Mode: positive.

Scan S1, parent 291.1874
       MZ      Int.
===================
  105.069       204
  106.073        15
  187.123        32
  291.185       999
Ion formula C20H23N2+; adduct and structure open. Eluted at 707 s.
Chance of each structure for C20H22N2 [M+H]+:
4-phenyl-1-(2-phenylethyl)piperidine-4-carbonitrile, N#CC1(c2ccccc2)CCN(CCc2ccccc2)CC1, p=16%
something else, p=84%
Peaks:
m/z 291.185 C20H23N2+ (precursor)
m/z 187.123 C12H15N2+
m/z 105.069 C8H9+

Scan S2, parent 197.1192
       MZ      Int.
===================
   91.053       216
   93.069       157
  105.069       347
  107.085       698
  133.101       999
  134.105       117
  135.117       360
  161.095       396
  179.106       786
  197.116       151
Neutral formula C11H16O3 ([M+H]+); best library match Loliolide, SMILES CC1(C)CC(O)CC2(C)OC(=O)C=C12. (Organoheterocyclic compounds > Benzofurans). Eluted at 709 s.
Peaks:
m/z 197.116 C11H17O3+ (precursor)
m/z 179.106 C11H15O2+
m/z 161.095 C11H13O+
m/z 135.117 C10H15+
m/z 133.101 C10H13+
m/z 107.085 C8H11+
m/z 105.069 C8H9+
m/z 93.069 C7H9+
m/z 91.053 C7H7+

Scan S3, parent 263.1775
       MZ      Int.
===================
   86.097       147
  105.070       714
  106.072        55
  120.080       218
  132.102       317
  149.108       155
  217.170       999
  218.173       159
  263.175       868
C15H23N2O2+; most likely C15H22N2O2 as [M+H]+. No structure assigned. Likely class: Carboxylic acids and derivatives. Eluted at 750 s.
Peaks:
m/z 263.175 C15H23N2O2+ (precursor)
m/z 217.170 C14H21N2+
m/z 149.108 C9H13N2+
m/z 132.102 C6H14NO2+
m/z 120.080 C8H10N+
m/z 105.070 C8H9+
m/z 86.097 C5H12N+

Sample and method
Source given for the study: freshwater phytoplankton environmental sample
MS platform: impact
Preparation in this study: Freeze-dried plankton biomass (~20 mg) ground and extracted 3x with 75% MeOH, evaporated, dissolved in DMSO (4 mg/mL). UHPLC C18 Kinetex column, water/acetonitrile with 0.1% formic acid, Bruker Impact HD ESI-QTOF MS/MS.
Run details: setting: eutrophic fishpond; material: plankton net biomass from pond surface water; extract: 75% methanol in water; method: C18 reversed-phase, ESI positive, Bruker Impact HD QTOF
Title: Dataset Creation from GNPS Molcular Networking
Keywords: cyanobacteria, cyanopeptides, eutrophication, harmful bloom
